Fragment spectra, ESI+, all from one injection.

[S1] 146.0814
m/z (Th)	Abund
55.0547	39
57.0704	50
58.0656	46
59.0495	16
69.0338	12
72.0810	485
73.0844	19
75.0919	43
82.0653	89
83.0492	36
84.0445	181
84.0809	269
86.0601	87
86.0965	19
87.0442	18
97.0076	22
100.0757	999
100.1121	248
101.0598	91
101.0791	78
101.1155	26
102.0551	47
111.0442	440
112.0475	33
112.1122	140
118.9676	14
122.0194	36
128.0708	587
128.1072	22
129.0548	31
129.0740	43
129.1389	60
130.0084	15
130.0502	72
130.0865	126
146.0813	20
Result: Ion C6H12NO3+, likely [M+H]+ of C6H11NO3; structure open. Estimated probability 0.96. Retention time: 0.4 min.
Ranked candidates for C6H11NO3 [M+H]+: adipamic acid, NC(=O)CCCCC(=O)O (0.17) | other (0.83)
Annotated peaks: 146.0813 = C6H12NO3+ precursor | 130.0502 = C5H8NO3+ (CH4 lost) | 128.0708 = C6H10NO2+ (H2O lost) | 111.0442 = C6H7O2+ (H2O + NH3 lost) | 102.0551 = C4H8NO2+ (C2H4O lost) | 101.0598 = C5H9O2+ (CH3NO lost) | 100.0757 = C5H10NO+ (CH2O2 lost) | 86.0601 = C4H8NO+ (C2H4O2 lost) | 84.0809 = C5H10N+ (CH2O3 lost) | 84.0445 = C4H6NO+ (C2H6O2 lost) | 82.0653 = C5H8N+ (CH2O2 + H2O lost) | 72.0810 = C4H10N+ (C2H2O3 lost) | 58.0656 = C3H8N+ (C3H4O3 lost) | 57.0704 = C4H9+ (C2H3NO3 lost)

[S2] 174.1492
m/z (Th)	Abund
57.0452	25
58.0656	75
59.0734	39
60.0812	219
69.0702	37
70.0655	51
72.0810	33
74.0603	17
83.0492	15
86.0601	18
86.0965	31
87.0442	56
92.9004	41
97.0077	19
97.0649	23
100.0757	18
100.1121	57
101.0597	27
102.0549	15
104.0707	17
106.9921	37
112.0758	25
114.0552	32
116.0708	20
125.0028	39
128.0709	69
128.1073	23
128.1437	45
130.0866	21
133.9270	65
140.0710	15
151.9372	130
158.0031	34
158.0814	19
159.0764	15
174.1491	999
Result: Ion formula C9H20NO2+; adduct and structure open. Estimated probability 0.92. Retention time: 0.4 min.
Annotated peaks: 174.1491 = C9H20NO2+ precursor | 130.0866 = C6H12NO2+ (C3H8 lost) | 128.1437 = C8H18N+ (CH2O2 lost) | 128.1073 = C7H14NO+ (C2H6O lost) | 116.0708 = C5H10NO2+ (C4H10 lost) | 112.0758 = C6H10NO+ (C3H10O lost) | 104.0707 = C4H10NO2+ (C5H10 lost) | 102.0549 = C4H8NO2+ (C5H12 lost) | 101.0597 = C5H9O2+ (C4H11N lost) | 100.1121 = C6H14N+ (C3H6O2 lost) | 100.0757 = C5H10NO+ (C4H10O lost) | 97.0649 = C6H9O+ (C3H11NO lost) | 87.0442 = C4H7O2+ (C5H13N lost) | 86.0965 = C5H12N+ (C4H8O2 lost) | 86.0601 = C4H8NO+ (C5H12O lost) | 83.0492 = C5H7O+ (C4H13NO lost) | 74.0603 = C3H8NO+ | 72.0810 = C4H10N+ | 70.0655 = C4H8N+ | 69.0702 = C5H9+ | 60.0812 = C3H10N+ | 58.0656 = C3H8N+

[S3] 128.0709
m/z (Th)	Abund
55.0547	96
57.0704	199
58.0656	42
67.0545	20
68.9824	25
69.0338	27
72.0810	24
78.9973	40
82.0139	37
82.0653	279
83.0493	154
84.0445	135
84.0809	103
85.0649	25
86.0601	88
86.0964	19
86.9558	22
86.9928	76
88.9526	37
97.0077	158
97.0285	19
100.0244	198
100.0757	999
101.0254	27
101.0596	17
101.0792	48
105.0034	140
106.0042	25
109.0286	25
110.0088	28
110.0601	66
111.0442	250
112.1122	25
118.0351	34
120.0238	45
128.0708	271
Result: Ion formula C6H10NO2+; adduct and structure open. Estimated probability 0.98. Retention time: 0.4 min.
Ranked candidates for C6H11NO3 [M+H-H2O]+: adipamic acid, NC(=O)CCCCC(=O)O (0.29) | other (0.71)
Annotated peaks: 128.0708 = C6H10NO2+ precursor | 111.0442 = C6H7O2+ (NH3 lost) | 110.0601 = C6H8NO+ (H2O lost) | 100.0757 = C5H10NO+ (CO lost) | 86.0601 = C4H8NO+ (C2H2O lost) | 84.0809 = C5H10N+ (CO2 lost) | 84.0445 = C4H6NO+ (C2H4O lost) | 83.0493 = C5H7O+ (CH3NO lost) | 82.0653 = C5H8N+ (CH2O2 lost) | 58.0656 = C3H8N+ (C3H2O2 lost) | 57.0704 = C4H9+ (C2HNO2 lost) | 55.0547 = C4H7+ (C2H3NO2 lost)

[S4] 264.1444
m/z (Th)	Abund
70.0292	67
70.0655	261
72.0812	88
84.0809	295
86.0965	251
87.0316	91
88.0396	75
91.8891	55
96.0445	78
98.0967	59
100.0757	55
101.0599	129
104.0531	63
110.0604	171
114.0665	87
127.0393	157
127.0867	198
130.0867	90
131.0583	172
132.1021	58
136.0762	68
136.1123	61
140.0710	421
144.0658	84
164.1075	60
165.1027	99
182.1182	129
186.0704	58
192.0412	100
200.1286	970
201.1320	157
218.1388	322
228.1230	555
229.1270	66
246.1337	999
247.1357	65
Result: Ion C11H22NO6+, likely [M+H]+ of C11H21NO6; structure open. Likely class: Carboxylic acids and derivatives. Estimated probability 0.91. Retention time: 0.4 min.
Ranked candidates for C11H21NO6 [M+H]+: CC(C)CC(NCC(=O)C(O)C(O)CO)C(=O)O (0.42) | CC(C)CC(NCC1(O)OCC(O)C1O)C(=O)O (in silico) (0.06) | CCC(C)C(NCC(=O)C(O)C(O)CO)C(=O)O (0.04) | other (0.48)
Annotated peaks: 246.1337 = C11H20NO5+ (H2O lost) | 228.1230 = C11H18NO4+ (2 H2O lost) | 218.1388 = C10H20NO4+ (CH2O2 lost) | 200.1286 = C10H18NO3+ (CH2O2 + H2O lost) | 182.1182 = C10H16NO2+ (CH6O4 lost) | 164.1075 = C10H14NO+ | 144.0658 = C6H10NO3+ | 140.0710 = C7H10NO2+ | 136.1123 = C9H14N+ | 136.0762 = C8H10NO+ | 132.1021 = C6H14NO2+ | 130.0867 = C6H12NO2+ | 127.0393 = C6H7O3+ | 110.0604 = C6H8NO+ | 101.0599 = C5H9O2+ | 100.0757 = C5H10NO+ | 98.0967 = C6H12N+ | 96.0445 = C5H6NO+ | 88.0396 = C3H6NO2+ | 86.0965 = C5H12N+ | 84.0809 = C5H10N+ | 72.0812 = C4H10N+ | 70.0655 = C4H8N+ | 70.0292 = C3H4NO+

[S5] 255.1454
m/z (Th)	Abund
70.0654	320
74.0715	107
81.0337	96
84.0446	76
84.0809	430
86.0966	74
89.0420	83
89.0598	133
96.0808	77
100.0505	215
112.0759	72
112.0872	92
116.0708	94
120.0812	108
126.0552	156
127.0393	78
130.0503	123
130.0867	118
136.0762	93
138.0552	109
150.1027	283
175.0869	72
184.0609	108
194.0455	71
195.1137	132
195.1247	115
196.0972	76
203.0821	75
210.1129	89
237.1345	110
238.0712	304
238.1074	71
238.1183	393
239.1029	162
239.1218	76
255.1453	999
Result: Ion formula probably C11H19N4O3+. Estimated probability 0.53. Retention time: 0.5 min.
Annotated peaks: 255.1453 = C11H19N4O3+ precursor | 238.1183 = C11H16N3O3+ (NH3 lost) | 237.1345 = C11H17N4O2+ (H2O lost) | 196.0972 = C10H14NO3+ (CH5N3 lost) | 195.1247 = C9H15N4O+ (C2H4O2 lost) | 195.1137 = C10H15N2O2+ (CH4N2O lost) | 175.0869 = C10H11N2O+ (CH8N2O2 lost) | 150.1027 = C8H12N3+ | 138.0552 = C7H8NO2+ | 136.0762 = C8H10NO+ | 130.0867 = C6H12NO2+ | 130.0503 = C5H8NO3+ | 127.0393 = C6H7O3+ | 126.0552 = C6H8NO2+ | 120.0812 = C8H10N+ | 116.0708 = C5H10NO2+ | 112.0872 = C5H10N3+ | 112.0759 = C6H10NO+ | 100.0505 = C3H6N3O+ | 96.0808 = C6H10N+ | 86.0966 = C5H12N+ | 84.0809 = C5H10N+ | 84.0446 = C4H6NO+ | 81.0337 = C5H5O+ | 70.0654 = C4H8N+

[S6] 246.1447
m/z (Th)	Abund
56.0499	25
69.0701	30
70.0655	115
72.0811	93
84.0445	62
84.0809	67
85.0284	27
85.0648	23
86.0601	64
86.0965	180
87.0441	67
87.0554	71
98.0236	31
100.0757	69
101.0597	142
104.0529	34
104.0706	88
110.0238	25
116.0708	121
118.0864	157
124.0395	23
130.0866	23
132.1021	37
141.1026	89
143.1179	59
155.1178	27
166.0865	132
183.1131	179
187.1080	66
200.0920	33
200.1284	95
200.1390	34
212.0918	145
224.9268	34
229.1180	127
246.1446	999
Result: Ion C10H20N3O4+, likely [M+H]+ of C10H19N3O4; structure open. Likely class: Carboxylic acids and derivatives. Estimated probability 0.95. Retention time: 0.5 min.
Annotated peaks: 246.1446 = C10H20N3O4+ precursor | 229.1180 = C10H17N2O4+ (NH3 lost) | 200.1390 = C9H18N3O2+ (CH2O2 lost) | 200.0920 = C9H14NO4+ (CH6N2 lost) | 187.1080 = C8H15N2O3+ (C2H5NO lost) | 183.1131 = C9H15N2O2+ (CH5NO2 lost) | 166.0865 = C9H12NO2+ (CH8N2O2 lost) | 155.1178 = C8H15N2O+ (C2H5NO3 lost) | 143.1179 = C7H15N2O+ | 141.1026 = C7H13N2O+ | 132.1021 = C6H14NO2+ | 130.0866 = C6H12NO2+ | 124.0395 = C6H6NO2+ | 118.0864 = C5H12NO2+ | 116.0708 = C5H10NO2+ | 110.0238 = C5H4NO2+ | 104.0706 = C4H10NO2+ | 101.0597 = C5H9O2+ | 100.0757 = C5H10NO+ | 98.0236 = C4H4NO2+ | 87.0554 = C3H7N2O+ | 87.0441 = C4H7O2+ | 86.0965 = C5H12N+ | 86.0601 = C4H8NO+ | 85.0648 = C5H9O+ | 85.0284 = C4H5O2+ | 84.0809 = C5H10N+ | 84.0445 = C4H6NO+ | 72.0811 = C4H10N+ | 70.0655 = C4H8N+ | 69.0701 = C5H9+ | 56.0499 = C3H6N+

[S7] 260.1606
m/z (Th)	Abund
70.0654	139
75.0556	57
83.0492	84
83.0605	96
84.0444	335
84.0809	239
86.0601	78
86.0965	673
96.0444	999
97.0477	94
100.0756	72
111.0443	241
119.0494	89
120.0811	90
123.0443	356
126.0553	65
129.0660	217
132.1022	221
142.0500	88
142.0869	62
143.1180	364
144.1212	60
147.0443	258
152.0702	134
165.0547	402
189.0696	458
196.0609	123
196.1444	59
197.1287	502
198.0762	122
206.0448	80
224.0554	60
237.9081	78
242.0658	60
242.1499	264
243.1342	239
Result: Ion C11H22N3O4+, likely [M+H]+ of C11H21N3O4; structure open. Likely class: Carboxylic acids and derivatives. Estimated probability 0.98. Retention time: 0.6 min.
Annotated peaks: 243.1342 = C11H19N2O4+ (NH3 lost) | 242.1499 = C11H20N3O3+ (H2O lost) | 197.1287 = C10H17N2O2+ (CH5NO2 lost) | 196.1444 = C10H18N3O+ (CH2O2 + H2O lost) | 152.0702 = C8H10NO2+ | 143.1180 = C7H15N2O+ | 142.0869 = C7H12NO2+ | 142.0500 = C6H8NO3+ | 132.1022 = C6H14NO2+ | 129.0660 = C5H9N2O2+ | 126.0553 = C6H8NO2+ | 123.0443 = C7H7O2+ | 120.0811 = C8H10N+ | 119.0494 = C8H7O+ | 111.0443 = C6H7O2+ | 100.0756 = C5H10NO+ | 96.0444 = C5H6NO+ | 86.0965 = C5H12N+ | 86.0601 = C4H8NO+ | 84.0809 = C5H10N+ | 84.0444 = C4H6NO+ | 83.0605 = C4H7N2+ | 83.0492 = C5H7O+ | 75.0556 = C2H7N2O+ | 70.0654 = C4H8N+

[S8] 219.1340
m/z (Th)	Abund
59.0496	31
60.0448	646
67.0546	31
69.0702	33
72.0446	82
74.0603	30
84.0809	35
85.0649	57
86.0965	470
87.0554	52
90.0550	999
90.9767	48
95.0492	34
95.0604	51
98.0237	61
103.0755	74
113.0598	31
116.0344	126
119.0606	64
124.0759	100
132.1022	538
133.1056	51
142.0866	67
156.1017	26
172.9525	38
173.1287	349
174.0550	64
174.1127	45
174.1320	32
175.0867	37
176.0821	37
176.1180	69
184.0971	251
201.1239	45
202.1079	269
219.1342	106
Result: Ion C9H19N2O4+, likely [M+H]+ of C9H18N2O4; structure open. Likely class: Carboxylic acids and derivatives. Estimated probability 0.93. Retention time: 0.6 min.
Ranked candidates for C9H18N2O4 [M+H]+: Pantothenamide, CC(C)(CO)C(O)C(=O)NCCC(N)=O (0.47) | CC(C)(CN)C(O)C(=O)NCCC(=O)O (0.04) | other (0.49)
Annotated peaks: 219.1342 = C9H19N2O4+ precursor | 202.1079 = C9H16NO4+ (NH3 lost) | 201.1239 = C9H17N2O3+ (H2O lost) | 184.0971 = C9H14NO3+ (H2O + NH3 lost) | 174.1127 = C8H16NO3+ (CH3NO lost) | 173.1287 = C8H17N2O2+ (CH2O2 lost) | 142.0866 = C7H12NO2+ (C2H7NO2 lost) | 132.1022 = C6H14NO2+ (C3H5NO2 lost) | 124.0759 = C7H10NO+ (C2H9NO3 lost) | 119.0606 = C7H7N2+ | 116.0344 = C4H6NO3+ | 103.0755 = C5H11O2+ | 98.0237 = C4H4NO2+ | 95.0604 = C5H7N2+ | 90.0550 = C3H8NO2+ | 87.0554 = C3H7N2O+ | 86.0965 = C5H12N+ | 85.0649 = C5H9O+ | 72.0446 = C3H6NO+ | 60.0448 = C2H6NO+

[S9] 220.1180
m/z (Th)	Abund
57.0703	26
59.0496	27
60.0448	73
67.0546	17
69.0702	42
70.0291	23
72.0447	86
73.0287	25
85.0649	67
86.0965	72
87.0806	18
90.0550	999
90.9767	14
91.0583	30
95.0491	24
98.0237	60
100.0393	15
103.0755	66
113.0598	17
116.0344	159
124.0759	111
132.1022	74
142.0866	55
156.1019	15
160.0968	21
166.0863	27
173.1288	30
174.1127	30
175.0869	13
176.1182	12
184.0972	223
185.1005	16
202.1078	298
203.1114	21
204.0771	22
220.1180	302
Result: C9H17NO5, seen as [M+H]+. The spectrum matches pantothenic acid, CC(C)(CO)C(O)C(=O)NCCC(=O)O (MSI level 2). A positional isomer or stereoisomer could give the same spectrum. Compound class: Organic oxygen compounds > Organooxygen compounds. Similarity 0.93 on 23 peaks. Retention time: 0.6 min.
Annotated peaks: 220.1180 = C9H18NO5+ precursor | 202.1078 = C9H16NO4+ (H2O lost) | 184.0972 = C9H14NO3+ (2 H2O lost) | 174.1127 = C8H16NO3+ (CH2O2 lost) | 166.0863 = C9H12NO2+ (3 H2O lost) | 160.0968 = C7H14NO3+ (piece *CNC(=O)C(O)C(C)(C)CO) | 156.1019 = C8H14NO2+ (CH2O2 + H2O lost) | 142.0866 = C7H12NO2+ (C2H6O3 lost) | 124.0759 = C7H10NO+ (C2H8O4 lost) | 116.0344 = C4H6NO3+ (piece *C(=O)NCCC(=O)O) | 113.0598 = C6H9O2+ | 103.0755 = C5H11O2+ (piece *C(O)C(C)(C)CO) | 100.0393 = C4H6NO2+ | 98.0237 = C4H4NO2+ | 95.0491 = C6H7O+ | 90.0550 = C3H8NO2+ | 87.0806 = C5H11O+ | 86.0965 = C5H12N+ | 85.0649 = C5H9O+ | 73.0287 = C3H5O2+ | 72.0447 = C3H6NO+ | 70.0291 = C3H4NO+ | 69.0702 = C5H9+ | 67.0546 = C5H7+ | 59.0496 = C3H7O+ | 57.0703 = C4H9+

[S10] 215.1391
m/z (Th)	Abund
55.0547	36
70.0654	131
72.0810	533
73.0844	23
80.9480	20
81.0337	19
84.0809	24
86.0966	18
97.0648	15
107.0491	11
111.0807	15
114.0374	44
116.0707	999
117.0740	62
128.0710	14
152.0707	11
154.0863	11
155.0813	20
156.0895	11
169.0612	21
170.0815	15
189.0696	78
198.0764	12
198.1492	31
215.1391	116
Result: Valylproline, C10H18N2O3, [M+H]+, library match (level 2). SMILES CC(C)C(N)C(=O)N1CCCC1C(=O)O. (Organic acids and derivatives / Carboxylic acids and derivatives). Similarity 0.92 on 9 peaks. Retention time: 0.6 min.
Annotated peaks: 215.1391 = C10H19N2O3+ precursor | 170.0815 = C8H12NO3+ (C2H7N lost) | 152.0707 = C8H10NO2+ (C2H9NO lost) | 116.0707 = C5H10NO2+ (piece *N1CCCC1C(=O)O) | 86.0966 = C5H12N+ | 84.0809 = C5H10N+ | 72.0810 = C4H10N+ valine immonium | 70.0654 = C4H8N+ pyrrolinium (proline/pyrrolidine immonium) | 55.0547 = C4H7+

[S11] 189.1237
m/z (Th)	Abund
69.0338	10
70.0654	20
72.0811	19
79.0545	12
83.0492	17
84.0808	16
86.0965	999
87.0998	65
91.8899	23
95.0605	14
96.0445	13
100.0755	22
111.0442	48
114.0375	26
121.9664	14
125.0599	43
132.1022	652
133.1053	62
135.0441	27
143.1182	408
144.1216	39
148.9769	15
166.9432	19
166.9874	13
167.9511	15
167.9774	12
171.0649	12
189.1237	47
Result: Ion C8H17N2O3+, likely [M+H]+ of C8H16N2O3; structure open. Likely class: Carboxylic acids and derivatives. Estimated probability 0.95. Retention time: 0.6 min.
Ranked candidates for C8H16N2O3 [M+H]+: Gly-Ile, CCC(C)C(NC(=O)CN)C(=O)O (0.15) | Gly-Leu, CC(C)CC(NC(=O)CN)C(=O)O (0.12) | other (0.73)
Annotated peaks: 189.1237 = C8H17N2O3+ precursor | 143.1182 = C7H15N2O+ (CH2O2 lost) | 132.1022 = C6H14NO2+ (C2H3NO lost) | 125.0599 = C7H9O2+ (CH8N2O lost) | 111.0442 = C6H7O2+ (C2H10N2O lost) | 86.0965 = C5H12N+

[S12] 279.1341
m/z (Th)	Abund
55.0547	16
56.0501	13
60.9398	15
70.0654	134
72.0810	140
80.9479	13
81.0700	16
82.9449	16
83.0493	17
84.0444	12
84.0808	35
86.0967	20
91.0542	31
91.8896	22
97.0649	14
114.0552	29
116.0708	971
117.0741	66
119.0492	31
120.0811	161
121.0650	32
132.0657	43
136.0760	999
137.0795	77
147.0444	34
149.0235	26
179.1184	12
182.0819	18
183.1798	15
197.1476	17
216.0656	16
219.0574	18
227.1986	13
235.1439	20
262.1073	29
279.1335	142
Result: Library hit: tyrosyl-proline; C14H18N2O4; [M+H]+; NC(Cc1ccc(O)cc1)C(=O)N1CCCC1C(=O)O. Isomers are not excluded. Class: Organic acids and derivatives > Carboxylic acids and derivatives. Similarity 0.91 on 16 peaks. Retention time: 0.6 min.
Annotated peaks: 279.1335 = C14H19N2O4+ precursor | 262.1073 = C14H16NO4+ (NH3 lost) | 149.0235 = C8H5O3+ | 147.0444 = C9H7O2+ | 136.0760 = C8H10NO+ tyrosine immonium | 121.0650 = C8H9O+ | 120.0811 = C8H10N+ phenylalanine immonium | 119.0492 = C8H7O+ | 116.0708 = C5H10NO2+ (piece *N1CCCC1C(=O)O) | 114.0552 = C5H8NO2+ (piece *N1CCCC1C(=O)O) | 91.0542 = C7H7+ benzyl/tropylium | 86.0967 = C5H12N+ | 84.0808 = C5H10N+ | 84.0444 = C4H6NO+ | 72.0810 = C4H10N+ | 70.0654 = C4H8N+ pyrrolinium (proline/pyrrolidine immonium)

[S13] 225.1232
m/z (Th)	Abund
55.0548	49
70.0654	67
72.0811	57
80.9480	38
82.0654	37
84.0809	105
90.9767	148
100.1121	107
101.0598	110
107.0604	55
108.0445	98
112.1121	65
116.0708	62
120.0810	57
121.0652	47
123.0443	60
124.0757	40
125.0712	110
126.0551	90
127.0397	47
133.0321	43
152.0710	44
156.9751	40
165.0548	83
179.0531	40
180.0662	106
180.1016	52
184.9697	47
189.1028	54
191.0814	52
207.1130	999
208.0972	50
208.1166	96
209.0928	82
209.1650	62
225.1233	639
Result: Ion C11H17N2O3+, likely [M+H]+ of C11H16N2O3; structure open. Estimated probability 0.92. Retention time: 0.7 min.
Annotated peaks: 225.1233 = C11H17N2O3+ precursor | 209.0928 = C10H13N2O3+ (CH4 lost) | 208.0972 = C11H14NO3+ (NH3 lost) | 207.1130 = C11H15N2O2+ (H2O lost) | 191.0814 = C10H11N2O2+ (CH6O lost) | 189.1028 = C11H13N2O+ (2 H2O lost) | 180.1016 = C10H14NO2+ (CH3NO lost) | 180.0662 = C9H10NO3+ (C2H7N lost) | 165.0548 = C9H9O3+ (C2H8N2 lost) | 152.0710 = C8H10NO2+ (C3H7NO lost) | 127.0397 = C6H7O3+ (C5H10N2 lost) | 126.0551 = C6H8NO2+ (C5H9NO lost) | 125.0712 = C6H9N2O+ | 124.0757 = C7H10NO+ | 123.0443 = C7H7O2+ | 121.0652 = C8H9O+ | 120.0810 = C8H10N+ | 116.0708 = C5H10NO2+ | 112.1121 = C7H14N+ | 108.0445 = C6H6NO+ | 107.0604 = C6H7N2+ | 101.0598 = C5H9O2+ | 100.1121 = C6H14N+ | 84.0809 = C5H10N+ | 72.0811 = C4H10N+ | 70.0654 = C4H8N+ | 55.0548 = C4H7+

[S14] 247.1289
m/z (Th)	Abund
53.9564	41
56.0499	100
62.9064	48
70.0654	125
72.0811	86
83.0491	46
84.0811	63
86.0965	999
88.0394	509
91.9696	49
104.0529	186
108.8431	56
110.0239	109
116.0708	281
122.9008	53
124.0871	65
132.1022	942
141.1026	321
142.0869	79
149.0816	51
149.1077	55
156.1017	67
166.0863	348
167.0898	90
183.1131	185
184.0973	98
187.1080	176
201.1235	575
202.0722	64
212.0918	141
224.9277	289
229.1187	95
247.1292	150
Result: Ion C10H19N2O5+, likely [M+H]+ of C10H18N2O5; structure open. Likely class: Carboxylic acids and derivatives. Estimated probability 0.95. Retention time: 0.7 min.
Ranked candidates for C10H18N2O5 [M+H]+: Asp-Ile, CCC(C)C(NC(=O)C(N)CC(=O)O)C(=O)O (0.16) | aspartylleucine, CC(C)CC(NC(=O)C(N)CC(=O)O)C(=O)O (0.10) | other (0.74)
Annotated peaks: 247.1292 = C10H19N2O5+ precursor | 229.1187 = C10H17N2O4+ (H2O lost) | 212.0918 = C10H14NO4+ (H2O + NH3 lost) | 202.0722 = C8H12NO5+ (C2H7N lost) | 201.1235 = C9H17N2O3+ (CH2O2 lost) | 187.1080 = C8H15N2O3+ (C2H4O2 lost) | 184.0973 = C9H14NO3+ (CH5NO2 lost) | 183.1131 = C9H15N2O2+ (CH2O2 + H2O lost) | 166.0863 = C9H12NO2+ (CH7NO3 lost) | 156.1017 = C8H14NO2+ (C2H5NO3 lost) | 149.1077 = C9H13N2+ (CH6O5 lost) | 149.0816 = C6H13O4+ (C4H6N2O lost) | 142.0869 = C7H12NO2+ | 141.1026 = C7H13N2O+ | 132.1022 = C6H14NO2+ | 116.0708 = C5H10NO2+ | 110.0239 = C5H4NO2+ | 88.0394 = C3H6NO2+ | 86.0965 = C5H12N+ | 84.0811 = C5H10N+ | 83.0491 = C5H7O+ | 72.0811 = C4H10N+ | 70.0654 = C4H8N+ | 56.0499 = C3H6N+

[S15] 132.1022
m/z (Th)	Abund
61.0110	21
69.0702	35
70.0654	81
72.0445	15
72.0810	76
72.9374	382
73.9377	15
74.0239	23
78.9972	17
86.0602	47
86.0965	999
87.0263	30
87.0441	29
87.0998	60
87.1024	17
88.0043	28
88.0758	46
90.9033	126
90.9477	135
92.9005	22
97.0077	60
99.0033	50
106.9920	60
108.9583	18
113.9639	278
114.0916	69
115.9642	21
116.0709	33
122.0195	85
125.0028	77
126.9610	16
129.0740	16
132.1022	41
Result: Ion C6H14NO2+, likely [M+H]+ of C6H13NO2; structure open. Likely class: Carboxylic acids and derivatives. Estimated probability 0.97. Retention time: 0.7 min.
Ranked candidates for C6H13NO2 [M+H]+: Leucine, CC(C)CC(N)C(=O)O (0.14) | Isoleucine, CCC(C)C(N)C(=O)O (0.12) | Norleucine, CCCCC(N)C(=O)O (0.05) | other (0.69)
Annotated peaks: 132.1022 = C6H14NO2+ precursor | 114.0916 = C6H12NO+ (H2O lost) | 88.0758 = C4H10NO+ (C2H4O lost) | 86.0965 = C5H12N+ (CH2O2 lost) | 86.0602 = C4H8NO+ (C2H6O lost) | 72.0810 = C4H10N+ (C2H4O2 lost) | 70.0654 = C4H8N+ (C2H6O2 lost)

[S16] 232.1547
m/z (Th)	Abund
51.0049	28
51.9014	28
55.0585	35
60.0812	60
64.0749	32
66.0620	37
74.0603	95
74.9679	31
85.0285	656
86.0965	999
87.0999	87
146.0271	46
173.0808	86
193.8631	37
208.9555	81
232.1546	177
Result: CAR 4:0, C11H21NO4, [M+H]+; acylcarnitine by its class-specific fragments. Retention time: 0.7 min.
Annotated peaks: 232.1546 = C11H22NO4+ precursor | 173.0808 = C8H13O4+ (C3H9N lost) | 86.0965 = C5H12N+ | 85.0285 = C4H5O2+ | 74.0603 = C3H8NO+ | 60.0812 = C3H10N+

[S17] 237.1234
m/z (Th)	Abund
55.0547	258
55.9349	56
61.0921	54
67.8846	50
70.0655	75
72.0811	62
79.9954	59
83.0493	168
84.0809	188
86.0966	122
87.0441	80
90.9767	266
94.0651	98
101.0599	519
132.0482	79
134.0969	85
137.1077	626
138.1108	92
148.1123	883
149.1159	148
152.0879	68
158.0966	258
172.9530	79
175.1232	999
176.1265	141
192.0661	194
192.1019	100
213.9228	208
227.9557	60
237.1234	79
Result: Ion formula C12H17N2O3+; adduct and structure open. Estimated probability 0.98. Retention time: 0.8 min.
Annotated peaks: 237.1234 = C12H17N2O3+ precursor | 192.1019 = C11H14NO2+ (CH3NO lost) | 192.0661 = C10H10NO3+ (C2H7N lost) | 175.1232 = C11H15N2+ (CH2O3 lost) | 158.0966 = C11H12N+ (CH5NO3 lost) | 148.1123 = C10H14N+ (C2H3NO3 lost) | 137.1077 = C8H13N2+ | 134.0969 = C9H12N+ | 101.0599 = C5H9O2+ | 94.0651 = C6H8N+ | 87.0441 = C4H7O2+ | 86.0966 = C5H12N+ | 84.0809 = C5H10N+ | 83.0493 = C5H7O+ | 72.0811 = C4H10N+ | 70.0655 = C4H8N+ | 55.0547 = C4H7+

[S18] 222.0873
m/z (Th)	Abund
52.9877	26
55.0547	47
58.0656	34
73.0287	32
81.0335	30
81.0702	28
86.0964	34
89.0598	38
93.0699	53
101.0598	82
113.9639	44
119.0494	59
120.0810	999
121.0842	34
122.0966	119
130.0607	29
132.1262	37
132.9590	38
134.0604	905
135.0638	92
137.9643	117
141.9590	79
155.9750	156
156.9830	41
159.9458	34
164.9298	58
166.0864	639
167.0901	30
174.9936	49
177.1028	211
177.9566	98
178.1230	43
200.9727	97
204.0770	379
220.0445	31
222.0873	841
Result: Ion formula probably C10H12N3O3+. Estimated probability 0.57. Retention time: 1.0 min.
Annotated peaks: 222.0873 = C10H12N3O3+ precursor | 204.0770 = C10H10N3O2+ (H2O lost) | 166.0864 = C9H12NO2+ (CN2O lost) | 134.0604 = C8H8NO+ (C2H4N2O2 lost) | 122.0966 = C8H12N+ (C2N2O3 lost) | 120.0810 = C8H10N+ | 119.0494 = C8H7O+ | 101.0598 = C5H9O2+ | 93.0699 = C7H9+ | 55.0547 = C4H7+

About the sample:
Organism: Mus musculus
Mass spectrometer: Q Exactive
Material: feces
Dataset: Mono-Colonized GF Reporter Mice
Accession: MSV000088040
